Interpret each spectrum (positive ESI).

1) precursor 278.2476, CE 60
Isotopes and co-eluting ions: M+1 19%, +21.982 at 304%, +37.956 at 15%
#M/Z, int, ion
261.2211, 15, C18H29O+ (loss of NH3)
149.0232, 12, 
123.1166, 11, C9H15+ (loss of C9H17NO)
121.1010, 12, C9H13+ (loss of C9H19NO)
109.1011, 23, C8H13+ (loss of C10H19NO)
107.0854, 13, C8H11+ (loss of C10H21NO)
105.0698, 9, C8H9+ (loss of C10H23NO)
95.0854, 56, C7H11+ (loss of C11H21NO)
93.0698, 26, C7H9+ (loss of C11H23NO)
91.0541, 17, C7H7+ (loss of C11H25NO)
81.0698, 87, C6H9+ (loss of C12H23NO)
79.0541, 35, C6H7+ (loss of C12H25NO)
69.0698, 13, C5H9+
67.0541, 100, C5H7+
Call: Ion formula C18H32NO+; adduct and structure open. Estimated probability 0.98. Elutes at 614 s.

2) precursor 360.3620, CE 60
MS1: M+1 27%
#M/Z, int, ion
360.3621, 35, C25H46N+ (precursor)
268.2996, 13, C18H38N+ (loss of C7H8)
91.0541, 100, C7H7+
65.0384, 7, C5H5+
58.0652, 26, C3H8N+
Call: Ion formula C25H46N+; adduct and structure open. Likely class: Benzene and substituted derivatives. Estimated probability 1.00. Elutes at 596 s.

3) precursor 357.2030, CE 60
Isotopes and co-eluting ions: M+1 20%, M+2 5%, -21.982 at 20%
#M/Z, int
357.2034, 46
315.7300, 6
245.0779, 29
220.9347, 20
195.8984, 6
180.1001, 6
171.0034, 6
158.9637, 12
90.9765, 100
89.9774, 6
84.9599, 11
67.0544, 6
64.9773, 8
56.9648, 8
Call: Unknown. Elutes at 628 s.

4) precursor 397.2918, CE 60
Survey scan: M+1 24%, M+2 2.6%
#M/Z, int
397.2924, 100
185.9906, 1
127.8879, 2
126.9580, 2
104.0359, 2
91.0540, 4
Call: No confident match or formula. Elutes at 599 s.

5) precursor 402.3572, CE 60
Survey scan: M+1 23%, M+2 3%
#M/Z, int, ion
402.3570, 6, C23H48NO4+ (precursor)
284.2666, 5, 
283.2631, 100, C18H35O2+ (loss of C5H13NO2)
95.0854, 4, 
85.1011, 3, 
83.0854, 3, 
81.0698, 3, 
73.0283, 4, 
71.0854, 8, C5H11+
69.0697, 3, 
67.0541, 3, 
57.0699, 17, C4H9+
55.0543, 3, 
Call: Ion formula C23H48NO4+; adduct and structure open. Estimated probability 0.99. Elutes at 595 s.

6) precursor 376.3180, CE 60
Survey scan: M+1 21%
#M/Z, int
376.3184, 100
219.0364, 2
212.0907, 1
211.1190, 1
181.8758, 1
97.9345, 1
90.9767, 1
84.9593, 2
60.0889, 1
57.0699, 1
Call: No confident match or formula. Elutes at 624 s.

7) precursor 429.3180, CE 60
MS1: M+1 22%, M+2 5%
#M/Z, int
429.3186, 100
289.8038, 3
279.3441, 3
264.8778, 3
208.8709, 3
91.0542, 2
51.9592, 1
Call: No confident match or formula. Elutes at 627 s.

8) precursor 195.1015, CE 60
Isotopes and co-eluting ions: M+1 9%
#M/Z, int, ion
163.0388, 3, 
121.0644, 4, C8H9O+ (loss of C3H6O2)
116.9858, 3, 
107.0491, 100, C7H7O+ (loss of C4H8O2)
105.0448, 5, 
103.0542, 3, 
102.9701, 5, 
98.9750, 3, 
95.0490, 4, C6H7O+ (loss of C5H8O2)
84.9596, 43, 
79.0543, 4, 
70.9802, 3, 
56.9649, 9, 
55.9345, 5, 
Call: Ion C11H15O3+, likely [M+H]+ of C11H14O3; structure open. Estimated probability 0.94. Elutes at 599 s.
Ranked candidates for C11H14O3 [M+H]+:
Ethyl 3-(4-hydroxyphenyl)propanoate, CCOC(=O)CCc1ccc(O)cc1 (0.16)
something else (0.84)

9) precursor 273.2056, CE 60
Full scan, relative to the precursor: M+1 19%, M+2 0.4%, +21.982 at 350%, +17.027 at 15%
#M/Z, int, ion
217.1433, 20, C11H21O4+ (loss of C4H8)
203.1278, 28, C10H19O4+ (loss of C5H10)
149.0960, 17, C10H13O+ (loss of C5H16O3)
139.1116, 100, C9H15O+ (loss of C6H14O3)
121.1011, 74, C9H13+ (loss of C6H16O4)
97.1011, 27, C7H13+ (loss of C8H16O4)
97.0647, 26, C6H9O+ (loss of C9H20O3)
95.0854, 31, C7H11+ (loss of C8H18O4)
93.0698, 57, C7H9+ (loss of C8H20O4)
81.0698, 47, C6H9+ (loss of C9H20O4)
79.0541, 46, C6H7+ (loss of C9H22O4)
69.0698, 98, C5H9+
67.0541, 31, C5H7+
55.0543, 29, C4H7+
Call: Ion C15H29O4+, likely [M+H]+ of C15H28O4; structure open. Likely class: Fatty Acyls. Estimated probability 0.99. Elutes at 585 s.
Ranked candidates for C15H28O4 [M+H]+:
10-O-butyl 1-O-methyl decanedioate, CCCCOC(=O)CCCCCCCCC(=O)OC (0.48)
something else (0.52)

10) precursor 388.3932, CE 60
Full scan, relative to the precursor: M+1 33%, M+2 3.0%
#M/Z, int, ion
388.3935, 34, C27H50N+ (precursor)
296.3310, 12, C20H42N+ (loss of C7H8)
91.0541, 100, C7H7+
65.0384, 7, C5H5+
58.0652, 27, C3H8N+
Call: Ion formula C27H50N+; adduct and structure open. Likely class: Benzene and substituted derivatives. Estimated probability 1.00. Elutes at 613 s.

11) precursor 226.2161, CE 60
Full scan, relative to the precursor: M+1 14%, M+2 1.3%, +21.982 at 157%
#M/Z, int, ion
226.2162, 24, C14H28NO+ (precursor)
191.1793, 23, C14H23+ (loss of H2O + NH3)
135.1167, 16, 
111.1167, 15, C8H15+ (loss of C6H13NO)
100.0756, 16, C5H10NO+ (loss of C9H18)
97.1011, 25, C7H13+ (loss of C7H15NO)
95.0854, 21, C7H11+ (loss of C7H17NO)
93.0698, 17, C7H9+ (loss of C7H19NO)
83.0854, 43, C6H11+ (loss of C8H17NO)
81.0698, 21, C6H9+ (loss of C8H19NO)
69.0698, 100, C5H9+ (loss of C9H19NO)
67.0541, 18, C5H7+ (loss of C9H21NO)
57.0699, 29, C4H9+ (loss of C10H19NO)
55.0543, 31, C4H7+ (loss of C10H21NO)
Call: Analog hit: FA 14:1 | [M+H]+ | delta -0.9840 | +HN -O. Ion C14H28NO+, neutral C14H27NO. Likely change: O replaced by NH (such as acid to amide). Elutes at 588 s.

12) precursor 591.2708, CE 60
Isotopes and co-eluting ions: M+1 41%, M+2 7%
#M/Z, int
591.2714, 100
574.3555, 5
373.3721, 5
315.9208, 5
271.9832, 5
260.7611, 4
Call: No confident match or formula. Elutes at 598 s.

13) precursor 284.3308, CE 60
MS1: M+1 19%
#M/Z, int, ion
284.3311, 100, C19H42N+ (precursor)
205.8056, 1, 
164.9294, 1, 
85.1010, 1, 
71.0854, 2, C5H11+
71.0819, 1, 
60.0808, 40, C3H10N+
58.0652, 4, C3H8N+
57.0700, 8, C4H9+
Call: Ion C19H42N+, likely [M]+ of C19H42N; structure open. Likely class: Organonitrogen compounds. Estimated probability 0.99. Elutes at 587 s.
Ranked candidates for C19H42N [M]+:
cetrimonium, CCCCCCCCCCCCCCCC[N+](C)(C)C (0.17)
something else (0.83)

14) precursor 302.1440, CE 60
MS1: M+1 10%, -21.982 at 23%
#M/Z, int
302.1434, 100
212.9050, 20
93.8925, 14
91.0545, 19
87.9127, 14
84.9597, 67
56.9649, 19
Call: No annotation. Elutes at 616 s.

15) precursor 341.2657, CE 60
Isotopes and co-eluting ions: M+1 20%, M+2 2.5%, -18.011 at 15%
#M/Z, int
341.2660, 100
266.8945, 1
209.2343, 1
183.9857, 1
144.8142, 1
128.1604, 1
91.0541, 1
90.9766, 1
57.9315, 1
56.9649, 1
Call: Unassigned. Elutes at 617 s.

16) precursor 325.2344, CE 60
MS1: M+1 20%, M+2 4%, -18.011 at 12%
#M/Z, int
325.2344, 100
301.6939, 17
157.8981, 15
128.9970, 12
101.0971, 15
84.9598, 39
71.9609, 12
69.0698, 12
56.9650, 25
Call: Unknown. Elutes at 623 s.

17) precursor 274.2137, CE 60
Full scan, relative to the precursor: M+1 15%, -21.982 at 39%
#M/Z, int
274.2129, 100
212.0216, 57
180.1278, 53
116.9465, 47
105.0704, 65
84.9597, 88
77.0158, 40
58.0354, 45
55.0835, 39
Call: No confident match or formula. Elutes at 604 s.

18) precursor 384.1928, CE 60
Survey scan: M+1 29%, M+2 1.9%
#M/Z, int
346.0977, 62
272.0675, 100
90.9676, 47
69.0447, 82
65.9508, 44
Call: No annotation. Elutes at 615 s.

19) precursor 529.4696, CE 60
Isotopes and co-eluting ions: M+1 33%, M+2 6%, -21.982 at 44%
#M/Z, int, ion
277.2329, 8, 
276.2298, 100, C16H31NNaO+
Call: Ion formula C32H62N2NaO2+; adduct and structure open. Another ion of the same compound would help confirm this. Estimated probability 0.90. Elutes at 620 s.

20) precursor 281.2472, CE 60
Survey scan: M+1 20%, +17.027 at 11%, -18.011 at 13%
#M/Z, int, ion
119.0854, 21, C9H11+ (loss of C9H22O2)
109.1012, 26, C8H13+ (loss of C10H20O2)
107.0855, 20, C8H11+ (loss of C10H22O2)
105.0699, 24, C8H9+ (loss of C10H24O2)
97.1012, 45, C7H13+ (loss of C11H20O2)
95.0855, 63, C7H11+ (loss of C11H22O2)
93.0699, 32, C7H9+ (loss of C11H24O2)
91.0541, 35, C7H7+ (loss of C11H26O2)
83.0855, 67, C6H11+ (loss of C12H22O2)
81.0698, 80, C6H9+
79.0541, 39, C6H7+
69.0698, 100, C5H9+
67.0542, 67, C5H7+
55.0544, 68, C4H7+
Call: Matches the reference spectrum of FA 18:2: C18H32O2, ion [M+H]+. The chain is known only by its carbons and double bonds. Elutes at 602 s.

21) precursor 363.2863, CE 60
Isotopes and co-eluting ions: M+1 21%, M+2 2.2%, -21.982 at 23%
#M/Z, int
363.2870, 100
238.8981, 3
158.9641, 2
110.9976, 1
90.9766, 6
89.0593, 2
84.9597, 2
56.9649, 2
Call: Unknown. Elutes at 606 s.

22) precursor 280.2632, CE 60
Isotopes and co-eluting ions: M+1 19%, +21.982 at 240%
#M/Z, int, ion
263.2369, 19, C18H31O+ (loss of NH3)
245.2262, 16, C18H29+ (loss of H2O + NH3)
109.1011, 33, C8H13+ (loss of C10H21NO)
105.0698, 17, C8H9+ (loss of C10H25NO)
97.1010, 22, C7H13+ (loss of C11H21NO)
95.0854, 80, C7H11+ (loss of C11H23NO)
93.0698, 24, C7H9+ (loss of C11H25NO)
91.0541, 26, C7H7+ (loss of C11H27NO)
83.0854, 40, C6H11+ (loss of C12H23NO)
81.0698, 100, C6H9+ (loss of C12H25NO)
79.0541, 36, C6H7+
69.0698, 73, C5H9+
67.0541, 95, C5H7+
55.0543, 38, C4H7+
Call: Ion formula C18H34NO+; adduct and structure open. Estimated probability 1.00. Elutes at 628 s.

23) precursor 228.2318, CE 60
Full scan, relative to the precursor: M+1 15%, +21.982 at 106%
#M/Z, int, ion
228.2322, 100, C14H30NO+ (precursor)
116.1068, 3, C6H14NO+ (loss of C8H16)
102.0913, 10, C5H12NO+ (loss of C9H18)
88.0756, 20, C4H10NO+ (loss of C10H20)
85.1011, 1, C6H13+ (loss of C8H17NO)
83.0854, 2, C6H11+ (loss of C8H19NO)
74.0599, 7, C3H8NO+ (loss of C11H22)
71.0854, 4, C5H11+ (loss of C9H19NO)
71.0490, 2, C4H7O+ (loss of C10H23N)
69.0698, 4, C5H9+ (loss of C9H21NO)
67.0540, 1, C5H7+ (loss of C9H23NO)
57.0700, 16, C4H9+ (loss of C10H21NO)
57.0336, 1, C3H5O+ (loss of C11H25N)
55.0544, 2, C4H7+ (loss of C10H23NO)
Call: Tetradecanamide, CCCCCCCCCCCCCC(N)=O or a close isomer (C14H29NO, [M+H]+). Likely class: Fatty Acyls. Estimated probability 0.93. Elutes at 612 s.
Ranked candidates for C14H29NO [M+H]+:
Tetradecanamide, CCCCCCCCCCCCCC(N)=O (0.93)
something else (0.07)

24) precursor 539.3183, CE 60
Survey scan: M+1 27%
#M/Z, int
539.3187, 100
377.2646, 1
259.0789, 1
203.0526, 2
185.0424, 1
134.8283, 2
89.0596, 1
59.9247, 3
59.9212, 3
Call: Unassigned. Elutes at 619 s.

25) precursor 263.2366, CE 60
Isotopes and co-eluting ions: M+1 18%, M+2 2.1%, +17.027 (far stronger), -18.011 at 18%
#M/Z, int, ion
263.2367, 21, C18H31O+ (precursor)
245.2266, 10, C18H29+ (loss of H2O)
123.1167, 10, C9H15+ (loss of C9H16O)
109.1011, 27, C8H13+ (loss of C10H18O)
107.0855, 9, C8H11+ (loss of C10H20O)
105.0699, 11, C8H9+ (loss of C10H22O)
95.0854, 63, C7H11+ (loss of C11H20O)
93.0698, 21, C7H9+ (loss of C11H22O)
91.0541, 22, C7H7+ (loss of C11H24O)
81.0698, 90, C6H9+ (loss of C12H22O)
79.0541, 34, C6H7+ (loss of C12H24O)
69.0698, 12, C5H9+ (loss of C13H22O)
67.0542, 100, C5H7+ (loss of C13H24O)
55.0544, 9, C4H7+
Call: Ion formula C18H31O+; adduct and structure open. Likely class: Fatty Acyls. Estimated probability 1.00. Elutes at 629 s.

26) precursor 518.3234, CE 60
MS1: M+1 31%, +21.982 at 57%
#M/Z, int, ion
185.0768, 2, 
184.0732, 100, C5H15NO4P+
124.9998, 49, C2H6O4P+
104.1068, 6, C5H14NO+
98.9841, 27, H4O4P+
86.0963, 62, C5H12N+
71.0729, 17, 
60.0808, 11, C3H10N+
Call: Lipid: LPC 18:3 (C26H48NO7P, [M+H]+). Elutes at 600 s.

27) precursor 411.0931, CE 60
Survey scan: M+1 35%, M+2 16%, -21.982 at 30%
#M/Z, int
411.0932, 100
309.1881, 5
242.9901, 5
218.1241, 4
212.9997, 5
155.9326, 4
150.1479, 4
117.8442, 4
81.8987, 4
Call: Unassigned. Elutes at 585 s.

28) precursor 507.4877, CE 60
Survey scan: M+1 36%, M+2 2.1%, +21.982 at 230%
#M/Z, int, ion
254.2478, 53, C16H32NO+
237.2211, 26, C16H29O+
219.2104, 44, C16H27+
97.1012, 40, C7H13+
95.0853, 31, C7H11+
93.0698, 25, C7H9+
83.0854, 74, C6H11+
81.0698, 37, C6H9+
79.0541, 22, C6H7+
71.0855, 24, C5H11+
69.0698, 100, C5H9+
67.0541, 27, C5H7+
57.0700, 49, C4H9+
55.0543, 65, C4H7+
Call: Ion formula C32H63N2O2+; adduct and structure open. Estimated probability 0.92. Elutes at 620 s.

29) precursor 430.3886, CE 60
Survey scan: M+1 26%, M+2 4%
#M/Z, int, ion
430.3880, 5, C25H52NO4+ (precursor)
312.2980, 8, 
311.2945, 100, C20H39O2+ (loss of C5H13NO2)
266.8936, 4, 
198.9056, 4, 
158.9642, 4, 
95.0856, 4, C7H11+
90.9767, 12, 
85.1011, 4, 
71.0854, 8, C5H11+
69.0700, 4, C5H9+
67.0543, 4, 
57.0700, 19, C4H9+
55.0544, 4, 
Call: Ion formula C25H52NO4+; adduct and structure open. Likely class: Fatty Acyls. Estimated probability 0.93. Elutes at 614 s.
Ranked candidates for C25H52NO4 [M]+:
bis(2-hydroxyethyl)-methyl-(2-octadecanoyloxyethyl)azanium, CCCCCCCCCCCCCCCCCC(=O)OCC[N+](C)(CCO)CCO (0.36)
something else (0.64)

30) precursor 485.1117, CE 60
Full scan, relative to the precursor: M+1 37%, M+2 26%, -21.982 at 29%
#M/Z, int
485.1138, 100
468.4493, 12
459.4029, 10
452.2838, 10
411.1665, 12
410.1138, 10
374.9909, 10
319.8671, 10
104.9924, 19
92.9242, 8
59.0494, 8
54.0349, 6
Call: No annotation. Elutes at 611 s.

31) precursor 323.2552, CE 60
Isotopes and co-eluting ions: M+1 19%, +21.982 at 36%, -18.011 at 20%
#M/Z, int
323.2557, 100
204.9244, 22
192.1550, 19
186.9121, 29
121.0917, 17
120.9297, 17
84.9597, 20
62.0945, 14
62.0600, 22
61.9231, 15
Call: No confident match or formula. Elutes at 612 s.

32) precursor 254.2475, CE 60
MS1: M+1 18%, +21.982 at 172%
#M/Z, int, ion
254.2475, 20, C16H32NO+ (precursor)
100.0755, 19, C5H10NO+ (loss of C11H22)
97.1010, 43, C7H13+ (loss of C9H19NO)
97.0646, 19, C6H9O+ (loss of C10H23N)
95.0853, 27, C7H11+ (loss of C9H21NO)
93.0697, 21, C7H9+ (loss of C9H23NO)
83.0853, 70, C6H11+ (loss of C10H21NO)
81.0697, 34, C6H9+ (loss of C10H23NO)
79.0540, 19, C6H7+ (loss of C10H25NO)
71.0854, 20, C5H11+ (loss of C11H21NO)
69.0698, 100, C5H9+ (loss of C11H23NO)
67.0541, 27, C5H7+ (loss of C11H25NO)
57.0699, 41, C4H9+ (loss of C12H23NO)
55.0543, 33, C4H7+ (loss of C12H25NO)
Call: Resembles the [M+H]+ spectrum of FA 18:1 amide (m/z 282.2791); the precursor differs by -C2H4. Ion C16H32NO+, neutral C16H31NO. Likely change: C2H4 fewer (chain two carbons shorter). Elutes at 619 s.

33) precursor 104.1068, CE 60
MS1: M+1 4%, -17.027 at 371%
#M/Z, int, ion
104.1069, 100, C5H14NO+ (precursor)
86.0963, 2, C5H12N+ (loss of H2O)
60.0808, 36, C3H10N+ (loss of C2H4O)
59.0730, 2, 
58.0652, 7, C3H8N+ (loss of C2H6O)
Call: Ion formula C5H14NO+; adduct and structure open. Likely class: Organonitrogen compounds. May be an in-source fragment. Estimated probability 1.00. Elutes at 600 s.

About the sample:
MS platform: Thermo Q Exactive Orbitrap
Run details: run type: pooled QC; method: positive mode; material: Plant; chromatography: Reversed phase; ACQUITY UPLC BEH C18 (100 x 2.1mm,1.7um)
Data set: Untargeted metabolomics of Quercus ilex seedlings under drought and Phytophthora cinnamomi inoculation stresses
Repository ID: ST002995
